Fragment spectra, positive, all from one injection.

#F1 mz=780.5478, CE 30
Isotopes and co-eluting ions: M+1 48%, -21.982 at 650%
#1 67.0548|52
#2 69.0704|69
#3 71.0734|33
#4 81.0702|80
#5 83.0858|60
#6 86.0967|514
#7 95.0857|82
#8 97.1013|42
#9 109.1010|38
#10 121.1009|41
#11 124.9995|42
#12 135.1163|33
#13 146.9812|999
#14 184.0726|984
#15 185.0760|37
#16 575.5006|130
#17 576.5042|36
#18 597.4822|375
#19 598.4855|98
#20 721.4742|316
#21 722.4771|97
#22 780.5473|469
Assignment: The ion is C42H80NNaO8P+. Likely class: Glycerophospholipids. (p = 0.99). RT = 12.4 min.
Peak formulas, by exact mass: 67.0548 C5H7+; 69.0704 C5H9+; 81.0702 C6H9+; 83.0858 C6H11+; 86.0967 C5H12N+; 95.0857 C7H11+; 97.1013 C7H13+; 121.1009 C9H13+; 146.9812 C2H5NaO4P+; 780.5473 C42H80NNaO8P+ precursor

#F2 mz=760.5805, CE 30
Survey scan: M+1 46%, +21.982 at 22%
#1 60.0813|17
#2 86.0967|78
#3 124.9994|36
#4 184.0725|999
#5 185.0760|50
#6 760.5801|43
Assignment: Lipid: PC 34:1 (C42H82NO8P, [M+H]+). RT = 12.4 min.
Peak formulas, by exact mass: 86.0967 C5H12N+; 184.0725 C5H15NO4P+; 760.5801 C42H83NO8P+ precursor

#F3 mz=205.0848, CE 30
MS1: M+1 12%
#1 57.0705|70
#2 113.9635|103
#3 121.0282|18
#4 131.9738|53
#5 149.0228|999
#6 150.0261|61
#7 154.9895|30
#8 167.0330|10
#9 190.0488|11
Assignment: The ion is C12H13O3+. (p = 0.99). RT = 12.5 min.
Peak formulas, by exact mass: 57.0705 C4H9+ (C8H4O3 lost); 149.0228 C8H5O3+ (C4H8 lost)
Structure candidates for C12H14O4 [M+H-H2O]+, most likely first: Monobutyl phthalate, CCCCOC(=O)c1ccccc1C(=O)O 0.40; none of these 0.60

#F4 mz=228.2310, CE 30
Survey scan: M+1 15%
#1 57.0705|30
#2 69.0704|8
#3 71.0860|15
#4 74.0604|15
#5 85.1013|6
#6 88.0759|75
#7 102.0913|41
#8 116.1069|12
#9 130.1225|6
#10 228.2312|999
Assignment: Tetradecanamide, CCCCCCCCCCCCCC(N)=O or a close isomer (C14H29NO, [M+H]+). Likely class: Fatty Acyls. (p = 0.93). RT = 12.7 min.
Peak formulas, by exact mass: 57.0705 C4H9+ (C10H21NO lost); 69.0704 C5H9+ (C9H21NO lost); 71.0860 C5H11+ (C9H19NO lost); 74.0604 C3H8NO+ (C11H22 lost); 85.1013 C6H13+ (C8H17NO lost); 88.0759 C4H10NO+ (C10H20 lost); 102.0913 C5H12NO+ (C9H18 lost); 116.1069 C6H14NO+ (C8H16 lost); 130.1225 C7H16NO+ (C7H14 lost); 228.2312 C14H30NO+ precursor
Structure candidates for C14H29NO [M+H]+, most likely first: Tetradecanamide, CCCCCCCCCCCCCC(N)=O 0.93; none of these 0.07

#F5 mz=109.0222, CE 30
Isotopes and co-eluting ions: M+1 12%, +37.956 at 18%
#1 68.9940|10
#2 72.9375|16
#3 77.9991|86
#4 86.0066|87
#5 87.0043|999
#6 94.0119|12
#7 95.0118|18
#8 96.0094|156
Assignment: Unassigned. RT = 12.4 min

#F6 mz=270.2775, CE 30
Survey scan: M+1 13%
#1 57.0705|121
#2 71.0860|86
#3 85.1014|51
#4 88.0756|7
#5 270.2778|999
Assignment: The ion is C17H36NO+. (p = 1.00). RT = 12.6 min.
Peak formulas, by exact mass: 57.0705 C4H9+; 71.0860 C5H11+ (C12H25NO lost); 85.1014 C6H13+ (C11H23NO lost); 88.0756 C4H10NO+ (C13H26 lost); 270.2778 C17H36NO+ precursor

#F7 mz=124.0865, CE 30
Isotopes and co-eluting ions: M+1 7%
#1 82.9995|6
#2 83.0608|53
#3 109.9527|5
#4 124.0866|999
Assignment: The ion is C6H10N3+. (p = 0.95). RT = 12.5 min.
Peak formulas, by exact mass: 83.0608 C4H7N2+ (C2H3N lost); 124.0866 C6H10N3+ precursor

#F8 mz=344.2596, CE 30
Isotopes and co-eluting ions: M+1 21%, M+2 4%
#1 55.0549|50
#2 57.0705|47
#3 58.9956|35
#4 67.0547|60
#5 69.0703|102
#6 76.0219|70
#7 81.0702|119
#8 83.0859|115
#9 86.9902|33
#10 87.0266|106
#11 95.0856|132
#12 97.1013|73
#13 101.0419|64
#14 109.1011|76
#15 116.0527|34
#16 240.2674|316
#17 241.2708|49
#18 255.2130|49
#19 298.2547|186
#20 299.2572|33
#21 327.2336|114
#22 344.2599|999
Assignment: Ion C19H38NO2S+, likely [M+H]+ of C19H37NO2S; structure open. Likely class: Carboxylic acids and derivatives. (p = 0.97). RT = 12.5 min.
Peak formulas, by exact mass: 55.0549 C4H7+; 57.0705 C4H9+; 58.9956 C2H3S+; 67.0547 C5H7+; 69.0703 C5H9+; 76.0219 C2H6NS+; 81.0702 C6H9+; 83.0859 C6H11+; 86.9902 C3H3OS+; 87.0266 C4H7S+; 95.0856 C7H11+; 97.1013 C7H13+; 101.0419 C5H9S+; 109.1011 C8H13+; 116.0527 C5H10NS+; 240.2674 C16H34N+ (C3H4O2S lost); 255.2130 C16H31S+ (C3H7NO2 lost); 344.2599 C19H38NO2S+ precursor
Structure candidates for C19H37NO2S [M+H]+, most likely first: CCCCCCCCCCCCCCCC1NC(C(=O)O)CS1 (in silico) 0.21; none of these 0.79

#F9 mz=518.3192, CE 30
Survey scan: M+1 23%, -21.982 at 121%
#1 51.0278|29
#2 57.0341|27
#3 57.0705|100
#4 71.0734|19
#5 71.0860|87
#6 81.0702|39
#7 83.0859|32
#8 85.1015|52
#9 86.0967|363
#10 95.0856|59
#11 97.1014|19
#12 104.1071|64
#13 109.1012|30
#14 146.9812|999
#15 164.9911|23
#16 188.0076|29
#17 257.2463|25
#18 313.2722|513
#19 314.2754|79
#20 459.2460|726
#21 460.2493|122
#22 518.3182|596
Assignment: Lipid LPC 16:0 (C24H50NO7P, [M+Na]+); chains and positions are not fixed. (p = 0.91). RT = 12.5 min.
Peak formulas, by exact mass: 57.0705 C4H9+; 71.0860 C5H11+; 85.1015 C6H13+; 86.0967 C5H12N+; 95.0856 C7H11+; 104.1071 C5H14NO+; 146.9812 C2H5NaO4P+; 459.2460 C21H41NaO7P+ (C3H9N lost); 518.3182 C24H50NNaO7P+ precursor

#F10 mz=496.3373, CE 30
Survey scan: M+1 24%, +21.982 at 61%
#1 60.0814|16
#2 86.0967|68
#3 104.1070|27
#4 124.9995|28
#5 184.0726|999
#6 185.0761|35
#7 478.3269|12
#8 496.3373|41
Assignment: [M+H]+ of LPC 16:0, C24H50NO7P (rule-based lipid annotation). RT = 12.5 min.
Peak formulas, by exact mass: 86.0967 C5H12N+; 184.0726 C5H15NO4P+; 496.3373 C24H51NO7P+ precursor

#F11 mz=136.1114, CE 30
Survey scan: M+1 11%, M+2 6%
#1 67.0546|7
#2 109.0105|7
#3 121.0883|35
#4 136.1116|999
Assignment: The ion is C9H14N+. (p = 1.00). RT = 12.6 min.
Peak formulas, by exact mass: 67.0546 C5H7+ (C4H7N lost); 121.0883 C8H11N+•; 136.1116 C9H14N+ precursor

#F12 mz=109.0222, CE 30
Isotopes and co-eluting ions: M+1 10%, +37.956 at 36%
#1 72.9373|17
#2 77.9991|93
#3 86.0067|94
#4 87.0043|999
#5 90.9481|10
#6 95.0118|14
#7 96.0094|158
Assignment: No annotation. RT = 12.6 min

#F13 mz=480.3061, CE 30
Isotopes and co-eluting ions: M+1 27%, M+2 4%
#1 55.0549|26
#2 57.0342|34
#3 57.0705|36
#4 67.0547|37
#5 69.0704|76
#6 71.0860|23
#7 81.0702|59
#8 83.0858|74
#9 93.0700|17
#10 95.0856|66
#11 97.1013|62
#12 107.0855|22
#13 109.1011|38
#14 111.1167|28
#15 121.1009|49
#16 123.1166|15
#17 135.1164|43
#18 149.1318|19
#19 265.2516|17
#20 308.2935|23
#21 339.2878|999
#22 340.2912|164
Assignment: Fragments are those of a lysophosphatidylethanolamine. Mass fits LPE 18:1, C23H46NO7P, as [M+H]+. RT = 12.4 min.
Peak formulas, by exact mass: 69.0704 C5H9+; 81.0702 C6H9+; 83.0858 C6H11+; 95.0856 C7H11+; 97.1013 C7H13+; 121.1009 C9H13+; 135.1164 C10H15+; 339.2878 C21H39O3+ (C2H8NO4P lost)

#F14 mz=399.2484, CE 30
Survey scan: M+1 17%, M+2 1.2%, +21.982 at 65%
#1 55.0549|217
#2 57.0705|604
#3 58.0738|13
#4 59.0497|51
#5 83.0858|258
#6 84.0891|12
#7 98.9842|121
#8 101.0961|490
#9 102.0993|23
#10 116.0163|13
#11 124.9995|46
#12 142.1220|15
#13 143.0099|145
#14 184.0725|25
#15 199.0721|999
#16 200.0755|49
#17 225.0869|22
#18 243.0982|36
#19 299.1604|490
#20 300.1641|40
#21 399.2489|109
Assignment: Best structure, with high confidence: Tri(butoxyethyl)phosphate, CCCCOCCOP(=O)(OCCOCCCC)OCCOCCCC (C18H39O7P, [M+H]+). Likely class: Organic phosphoric acids and derivatives. (p = 0.97). RT = 12.4 min.
Peak formulas, by exact mass: 55.0549 C4H7+; 57.0705 C4H9+ from *CCCC; 59.0497 C3H7O+; 83.0858 C6H11+; 98.9842 H4O4P+; 101.0961 C6H13O+ from *CCOCCCC; 124.9995 C2H6O4P+; 143.0099 C2H8O5P+; 199.0721 C6H16O5P+; 299.1604 C12H28O6P+ from *OP(=O)(OCCOCCCC)OCCOCCCC; 399.2489 C18H40O7P+ precursor
Structure candidates for C18H39O7P [M+H]+, most likely first: Tri(butoxyethyl)phosphate, CCCCOCCOP(=O)(OCCOCCCC)OCCOCCCC 0.97; none of these 0.03

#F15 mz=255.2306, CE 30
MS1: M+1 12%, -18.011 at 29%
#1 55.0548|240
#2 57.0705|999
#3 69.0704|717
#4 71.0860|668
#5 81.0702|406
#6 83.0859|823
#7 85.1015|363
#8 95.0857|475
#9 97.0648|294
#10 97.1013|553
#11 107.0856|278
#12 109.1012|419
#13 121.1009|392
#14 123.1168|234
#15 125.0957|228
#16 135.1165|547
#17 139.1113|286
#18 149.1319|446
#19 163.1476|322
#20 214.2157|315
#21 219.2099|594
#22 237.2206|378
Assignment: The ion is C16H31O2+. Likely class: Fatty Acyls. (p = 1.00). RT = 12.4 min.
Peak formulas, by exact mass: 55.0548 C4H7+; 57.0705 C4H9+ (C12H22O2 lost); 69.0704 C5H9+ (C11H22O2 lost); 71.0860 C5H11+ (C11H20O2 lost); 81.0702 C6H9+ (C10H22O2 lost); 83.0859 C6H11+ (C10H20O2 lost); 85.1015 C6H13+ (C10H18O2 lost); 95.0857 C7H11+ (C9H20O2 lost); 97.0648 C6H9O+ (C10H22O lost); 97.1013 C7H13+ (C9H18O2 lost); 107.0856 C8H11+ (C8H20O2 lost); 109.1012 C8H13+ (C8H18O2 lost); 121.1009 C9H13+ (C7H18O2 lost); 123.1168 C9H15+ (C7H16O2 lost); 125.0957 C8H13O+ (C8H18O lost); 135.1165 C10H15+ (C6H16O2 lost); 139.1113 C9H15O+ (C7H16O lost); 219.2099 C16H27+ (2 H2O lost); 237.2206 C16H29O+ (H2O lost)

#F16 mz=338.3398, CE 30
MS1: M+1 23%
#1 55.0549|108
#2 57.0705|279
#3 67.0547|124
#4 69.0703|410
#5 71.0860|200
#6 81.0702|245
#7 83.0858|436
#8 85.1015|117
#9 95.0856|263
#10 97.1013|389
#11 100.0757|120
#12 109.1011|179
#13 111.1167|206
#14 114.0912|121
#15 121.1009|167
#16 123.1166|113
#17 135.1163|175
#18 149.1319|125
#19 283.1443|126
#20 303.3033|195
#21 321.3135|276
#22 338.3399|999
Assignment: [M+H]+ of FA 22:1 amide, C22H43NO; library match, given at the level the spectrum supports. The chain is known only by its carbons and double bonds. Class: fatty acid amide. RT = 12.6 min.
Peak formulas, by exact mass: 55.0549 C4H7+; 57.0705 C4H9+; 67.0547 C5H7+; 69.0703 C5H9+; 71.0860 C5H11+; 81.0702 C6H9+; 83.0858 C6H11+; 85.1015 C6H13+; 95.0856 C7H11+; 97.1013 C7H13+; 100.0757 C5H10NO+; 109.1011 C8H13+; 111.1167 C8H15+; 114.0912 C6H12NO+; 121.1009 C9H13+; 123.1166 C9H15+; 135.1163 C10H15+; 149.1319 C11H17+ (C11H27NO lost); 303.3033 C22H39+ (H2O + NH3 lost); 338.3399 C22H44NO+ precursor

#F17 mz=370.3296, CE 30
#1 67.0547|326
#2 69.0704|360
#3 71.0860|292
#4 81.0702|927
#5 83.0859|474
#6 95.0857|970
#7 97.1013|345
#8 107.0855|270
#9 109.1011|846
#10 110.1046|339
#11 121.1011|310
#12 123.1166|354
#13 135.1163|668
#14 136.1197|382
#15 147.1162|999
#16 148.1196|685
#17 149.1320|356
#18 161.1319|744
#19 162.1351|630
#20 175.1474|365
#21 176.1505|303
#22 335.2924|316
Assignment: The ion is C22H44NO3+. (p = 0.95). RT = 12.4 min.
Peak formulas, by exact mass: 67.0547 C5H7+; 69.0704 C5H9+; 71.0860 C5H11+; 81.0702 C6H9+; 83.0859 C6H11+; 95.0857 C7H11+; 97.1013 C7H13+; 107.0855 C8H11+; 109.1011 C8H13+; 121.1011 C9H13+; 123.1166 C9H15+; 135.1163 C10H15+; 147.1162 C11H15+; 149.1320 C11H17+; 161.1319 C12H17+; 175.1474 C13H19+ (C9H25NO3 lost)

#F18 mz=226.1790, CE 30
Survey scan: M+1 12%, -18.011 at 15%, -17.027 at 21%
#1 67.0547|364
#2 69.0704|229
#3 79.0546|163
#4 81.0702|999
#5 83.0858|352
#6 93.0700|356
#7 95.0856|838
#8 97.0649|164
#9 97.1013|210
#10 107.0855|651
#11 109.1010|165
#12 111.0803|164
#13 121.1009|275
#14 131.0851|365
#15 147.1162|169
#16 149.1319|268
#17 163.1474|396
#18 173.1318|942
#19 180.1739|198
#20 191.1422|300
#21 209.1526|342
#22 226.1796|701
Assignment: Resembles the [M+H-H2O]+ spectrum of Brassylic acid (O=C(O)CCCCCCCCCCCC(=O)O, m/z 227.1642); the precursor differs by +HN -O. (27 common, 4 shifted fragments) Ion formula C13H24NO2+. Likely change: O replaced by NH (such as acid to amide). The scaffold is a hypothesis. RT = 12.3 min.
Peak formulas, by exact mass: 79.0546 C6H7+ (C7H17NO2 lost); 81.0702 C6H9+ (C7H15NO2 lost); 83.0858 C6H11+ (C7H13NO2 lost); 93.0700 C7H9+ (C6H15NO2 lost); 95.0856 C7H11+ (C6H13NO2 lost); 97.0649 C6H9O+ (C7H15NO lost); 97.1013 C7H13+ (C6H11NO2 lost); 107.0855 C8H11+ (C5H13NO2 lost); 109.1010 C8H13+ (C5H11NO2 lost); 111.0803 C7H11O+ (C6H13NO lost); 121.1009 C9H13+ (C4H11NO2 lost); 131.0851 C10H11+ (C3H13NO2 lost); 147.1162 C11H15+ (C2H9NO2 lost); 149.1319 C11H17+ (C2H7NO2 lost); 163.1474 C12H19+ (CH5NO2 lost); 173.1318 C13H17+ (2 H2O + NH3 lost); 180.1739 C12H22N+ (CH2O2 lost); 191.1422 C13H19O+ (H2O + NH3 lost); 209.1526 C13H21O2+ (NH3 lost); 226.1796 C13H24NO2+ precursor

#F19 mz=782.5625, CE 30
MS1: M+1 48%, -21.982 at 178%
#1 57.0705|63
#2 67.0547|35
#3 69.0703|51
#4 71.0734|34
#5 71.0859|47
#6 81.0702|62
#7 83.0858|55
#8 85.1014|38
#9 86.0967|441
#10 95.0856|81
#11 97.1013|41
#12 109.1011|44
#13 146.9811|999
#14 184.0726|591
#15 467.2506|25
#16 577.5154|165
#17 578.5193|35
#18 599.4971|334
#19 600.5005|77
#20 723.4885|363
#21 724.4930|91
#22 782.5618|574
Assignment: Tentative composition C42H82NNaO8P+. Likely class: Glycerophospholipids. (p = 0.64). RT = 12.6 min.
Peak formulas, by exact mass: 57.0705 C4H9+; 69.0703 C5H9+; 71.0859 C5H11+; 81.0702 C6H9+; 83.0858 C6H11+; 86.0967 C5H12N+; 95.0856 C7H11+; 97.1013 C7H13+; 109.1011 C8H13+; 146.9811 C2H5NaO4P+; 577.5154 C35H70NaO4+; 782.5618 C42H82NNaO8P+ precursor

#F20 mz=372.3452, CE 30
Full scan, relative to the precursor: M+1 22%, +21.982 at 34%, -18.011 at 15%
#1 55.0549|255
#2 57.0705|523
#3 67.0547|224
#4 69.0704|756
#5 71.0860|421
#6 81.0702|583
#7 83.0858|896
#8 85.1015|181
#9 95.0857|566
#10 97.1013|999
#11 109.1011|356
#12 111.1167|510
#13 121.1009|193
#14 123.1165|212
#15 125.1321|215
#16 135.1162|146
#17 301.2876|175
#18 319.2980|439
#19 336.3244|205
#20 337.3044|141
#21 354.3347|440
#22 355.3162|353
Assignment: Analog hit: FA 22:1 amide | [M+H]+ | delta +34.0055 | +H2O2. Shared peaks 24, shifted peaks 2. Ion C22H46NO3+, neutral C22H45NO3. The link is tentative. RT = 12.5 min.
Peak formulas, by exact mass: 55.0549 C4H7+; 57.0705 C4H9+; 67.0547 C5H7+; 69.0704 C5H9+; 71.0860 C5H11+; 81.0702 C6H9+; 83.0858 C6H11+; 85.1015 C6H13+; 95.0857 C7H11+; 97.1013 C7H13+; 109.1011 C8H13+; 111.1167 C8H15+; 121.1009 C9H13+; 123.1165 C9H15+; 125.1321 C9H17+; 135.1162 C10H15+

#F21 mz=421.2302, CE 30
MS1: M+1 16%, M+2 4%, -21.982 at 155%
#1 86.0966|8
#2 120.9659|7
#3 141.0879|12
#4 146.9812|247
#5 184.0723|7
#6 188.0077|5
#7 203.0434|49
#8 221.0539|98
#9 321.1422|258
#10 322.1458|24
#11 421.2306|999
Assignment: Ion C18H39NaO7P+, likely [M+Na]+ of C18H39O7P; structure open. Likely class: Organic phosphoric acids and derivatives. (p = 1.00). RT = 12.4 min.
Peak formulas, by exact mass: 141.0879 C6H14NaO2+; 146.9812 C2H5NaO4P+; 203.0434 C6H13NaO4P+; 221.0539 C6H15NaO5P+; 321.1422 C12H27NaO6P+ (C6H12O lost); 421.2306 C18H39NaO7P+ precursor
Structure candidates for C18H39O7P [M+Na]+, most likely first: Tri(butoxyethyl)phosphate, CCCCOCCOP(=O)(OCCOCCCC)OCCOCCCC 0.17; none of these 0.83

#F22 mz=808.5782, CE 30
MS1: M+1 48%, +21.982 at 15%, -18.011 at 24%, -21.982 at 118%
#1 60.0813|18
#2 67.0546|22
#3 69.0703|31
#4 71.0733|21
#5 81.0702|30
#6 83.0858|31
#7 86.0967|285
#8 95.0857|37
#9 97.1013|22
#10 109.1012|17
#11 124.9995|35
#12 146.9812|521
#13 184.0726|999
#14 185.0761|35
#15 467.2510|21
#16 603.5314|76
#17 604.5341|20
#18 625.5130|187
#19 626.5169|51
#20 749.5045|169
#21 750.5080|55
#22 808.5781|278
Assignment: Tentative composition C44H84NNaO8P+. (p = 0.52). RT = 12.5 min.
Peak formulas, by exact mass: 86.0967 C5H12N+; 146.9812 C2H5NaO4P+; 603.5314 C37H72NaO4+; 808.5781 C44H84NNaO8P+ precursor

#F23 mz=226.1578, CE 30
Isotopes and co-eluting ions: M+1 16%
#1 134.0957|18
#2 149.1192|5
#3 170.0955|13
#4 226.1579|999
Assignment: The ion is C16H20N+. (p = 0.99). RT = 12.6 min.
Peak formulas, by exact mass: 134.0957 C9H12N+ (C7H8 lost); 149.1192 C10H15N+•; 170.0955 C12H12N+ (C4H8 lost); 226.1579 C16H20N+ precursor

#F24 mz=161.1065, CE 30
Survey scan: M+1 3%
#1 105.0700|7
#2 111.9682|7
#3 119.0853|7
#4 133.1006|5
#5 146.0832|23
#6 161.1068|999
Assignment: The ion is C10H13N2+. (p = 0.99). RT = 12.4 min.
Peak formulas, by exact mass: 105.0700 C8H9+ (C2H4N2 lost); 119.0853 C9H11+ (CH2N2 lost); 146.0832 C9H10N2+•; 161.1068 C10H13N2+ precursor

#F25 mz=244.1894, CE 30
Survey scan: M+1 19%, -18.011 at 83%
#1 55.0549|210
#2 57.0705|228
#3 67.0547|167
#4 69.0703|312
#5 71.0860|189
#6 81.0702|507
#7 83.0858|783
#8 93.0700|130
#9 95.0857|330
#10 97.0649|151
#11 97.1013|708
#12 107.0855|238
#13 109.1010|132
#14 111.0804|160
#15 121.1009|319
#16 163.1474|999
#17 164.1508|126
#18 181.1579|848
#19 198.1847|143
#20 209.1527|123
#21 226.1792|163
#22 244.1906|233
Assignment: Ion C13H26NO3+, likely [M+H]+ of C13H25NO3; structure open. Likely class: Fatty Acyls. (p = 0.92). RT = 12.3 min.
Peak formulas, by exact mass: 55.0549 C4H7+ (C9H19NO3 lost); 57.0705 C4H9+ (C9H17NO3 lost); 67.0547 C5H7+ (C8H19NO3 lost); 69.0703 C5H9+ (C8H17NO3 lost); 71.0860 C5H11+ (C8H15NO3 lost); 81.0702 C6H9+ (C7H17NO3 lost); 83.0858 C6H11+ (C7H15NO3 lost); 93.0700 C7H9+ (C6H17NO3 lost); 95.0857 C7H11+ (C6H15NO3 lost); 97.0649 C6H9O+ (C7H17NO2 lost); 97.1013 C7H13+ (C6H13NO3 lost); 107.0855 C8H11+ (C5H15NO3 lost); 109.1010 C8H13+ (C5H13NO3 lost); 111.0804 C7H11O+ (C6H15NO2 lost); 121.1009 C9H13+ (C4H13NO3 lost); 163.1474 C12H19+ (CH7NO3 lost); 181.1579 C12H21O+ (CH5NO2 lost); 198.1847 C12H24NO+ (CH2O2 lost); 209.1527 C13H21O2+ (H2O + NH3 lost); 226.1792 C13H24NO2+ (H2O lost); 244.1906 C13H26NO3+ precursor
Structure candidates for C13H25NO3 [M+H]+, most likely first: 13-amino-13-oxotridecanoic acid, NC(=O)CCCCCCCCCCCC(=O)O (in silico) 0.13; none of these 0.87

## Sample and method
Species: Homo sapiens
Method: positive mode, HSS T3 reversed phase
Time: 72 h pyruvate deprivation
Strain: RKO
Material: colorectal cancer cells
Treatment: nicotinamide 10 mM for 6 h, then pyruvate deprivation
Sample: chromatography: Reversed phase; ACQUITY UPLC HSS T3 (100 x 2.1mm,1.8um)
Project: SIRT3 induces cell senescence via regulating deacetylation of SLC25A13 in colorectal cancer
